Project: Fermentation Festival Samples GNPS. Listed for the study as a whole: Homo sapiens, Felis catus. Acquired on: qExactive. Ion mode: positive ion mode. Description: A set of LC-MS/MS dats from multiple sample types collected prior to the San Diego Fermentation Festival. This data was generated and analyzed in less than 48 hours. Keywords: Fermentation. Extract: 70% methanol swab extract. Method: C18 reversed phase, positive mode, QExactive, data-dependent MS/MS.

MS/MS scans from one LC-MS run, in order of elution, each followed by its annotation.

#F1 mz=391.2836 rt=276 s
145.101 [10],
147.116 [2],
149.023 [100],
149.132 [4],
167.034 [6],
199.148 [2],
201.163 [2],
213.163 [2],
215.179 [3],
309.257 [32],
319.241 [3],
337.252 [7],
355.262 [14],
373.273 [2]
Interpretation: C24H38O4, [M+H]+: 12-Ketolithocholic acid or an isomer (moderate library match). CC(CCC(=O)O)C1CCC2C3CCC4CC(O)CCC4(C)C3CC(=O)C12C

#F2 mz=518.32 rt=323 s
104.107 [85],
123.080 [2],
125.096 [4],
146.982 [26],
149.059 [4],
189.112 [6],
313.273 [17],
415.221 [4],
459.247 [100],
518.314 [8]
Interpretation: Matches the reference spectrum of LPC 16:0: C24H50NO7P, ion [M+Na]+.

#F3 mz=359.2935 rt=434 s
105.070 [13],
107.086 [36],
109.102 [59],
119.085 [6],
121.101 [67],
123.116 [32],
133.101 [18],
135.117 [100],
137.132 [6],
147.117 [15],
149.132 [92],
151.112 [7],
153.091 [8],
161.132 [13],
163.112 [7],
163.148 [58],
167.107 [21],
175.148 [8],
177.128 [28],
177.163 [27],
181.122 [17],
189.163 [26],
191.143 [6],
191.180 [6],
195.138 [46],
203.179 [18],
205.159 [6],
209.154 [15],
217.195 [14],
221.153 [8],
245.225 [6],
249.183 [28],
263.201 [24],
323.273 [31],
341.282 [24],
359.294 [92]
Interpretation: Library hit: Lithocholic acid; C24H40O3; [M+H-H2O]+; CC(CCC(=O)O)C1CCC2C3CCC4CC(O)CCC4(C)C3CCC12C.

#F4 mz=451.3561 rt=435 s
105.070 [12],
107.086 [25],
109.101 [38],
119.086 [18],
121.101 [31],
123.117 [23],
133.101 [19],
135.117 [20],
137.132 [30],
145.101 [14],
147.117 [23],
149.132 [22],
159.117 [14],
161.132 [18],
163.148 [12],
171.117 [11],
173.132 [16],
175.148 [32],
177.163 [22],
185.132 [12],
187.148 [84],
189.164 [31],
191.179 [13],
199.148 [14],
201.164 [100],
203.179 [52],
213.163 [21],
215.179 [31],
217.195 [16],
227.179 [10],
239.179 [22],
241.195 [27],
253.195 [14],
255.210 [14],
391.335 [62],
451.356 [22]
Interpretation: methyl betulonate, C31H48O3, [M+H-H2O]+, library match (level 2). SMILES C=C(C)C1CCC2(C(=O)OC)CCC3(C)C(CCC4C5(C)CCC(=O)C(C)(C)C5CCC43C)C12

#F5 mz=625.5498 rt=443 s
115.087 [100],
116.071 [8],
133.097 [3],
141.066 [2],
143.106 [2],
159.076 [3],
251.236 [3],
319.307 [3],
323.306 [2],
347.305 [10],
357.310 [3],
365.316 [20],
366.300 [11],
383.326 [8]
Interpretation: Level 3: C37H72N2O5 | [M+H]+ | NAOrn with 2 chains, 32:0 in total or isomer.

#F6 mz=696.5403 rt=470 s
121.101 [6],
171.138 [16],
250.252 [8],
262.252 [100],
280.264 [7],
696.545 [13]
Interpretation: C40H73NO8, seen as [M+H]+: HexCer 18:2;O2/16:1.

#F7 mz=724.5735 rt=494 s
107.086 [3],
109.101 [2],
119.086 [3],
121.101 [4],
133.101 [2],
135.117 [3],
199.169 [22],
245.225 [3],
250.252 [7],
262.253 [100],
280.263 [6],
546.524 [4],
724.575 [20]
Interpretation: HexCer 18:2;O2/18:1, C42H77NO8, [M+H]+ (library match).

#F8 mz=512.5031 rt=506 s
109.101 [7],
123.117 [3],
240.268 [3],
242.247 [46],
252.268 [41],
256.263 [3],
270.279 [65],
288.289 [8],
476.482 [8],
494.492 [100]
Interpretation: C32H65NO3, seen as [M+H]+: Cer 32:0;O2.

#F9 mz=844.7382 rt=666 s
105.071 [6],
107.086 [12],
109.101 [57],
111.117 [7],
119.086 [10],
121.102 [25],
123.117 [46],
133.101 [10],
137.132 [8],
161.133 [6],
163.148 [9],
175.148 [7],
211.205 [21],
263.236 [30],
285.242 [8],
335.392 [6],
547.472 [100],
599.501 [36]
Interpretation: [M+NH4]+ of TG 50:4, C53H94O6 (rule-based lipid annotation).

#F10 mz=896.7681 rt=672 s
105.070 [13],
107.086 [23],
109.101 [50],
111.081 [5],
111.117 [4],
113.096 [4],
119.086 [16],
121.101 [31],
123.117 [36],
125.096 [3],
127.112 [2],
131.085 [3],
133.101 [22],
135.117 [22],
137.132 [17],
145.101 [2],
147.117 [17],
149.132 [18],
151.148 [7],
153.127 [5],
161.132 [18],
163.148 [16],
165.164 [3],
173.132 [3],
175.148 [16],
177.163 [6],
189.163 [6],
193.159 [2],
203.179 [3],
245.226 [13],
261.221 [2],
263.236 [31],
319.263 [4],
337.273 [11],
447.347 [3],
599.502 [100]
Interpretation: [M+NH4]+ of TG 54:6, C57H98O6 (rule-based lipid annotation).
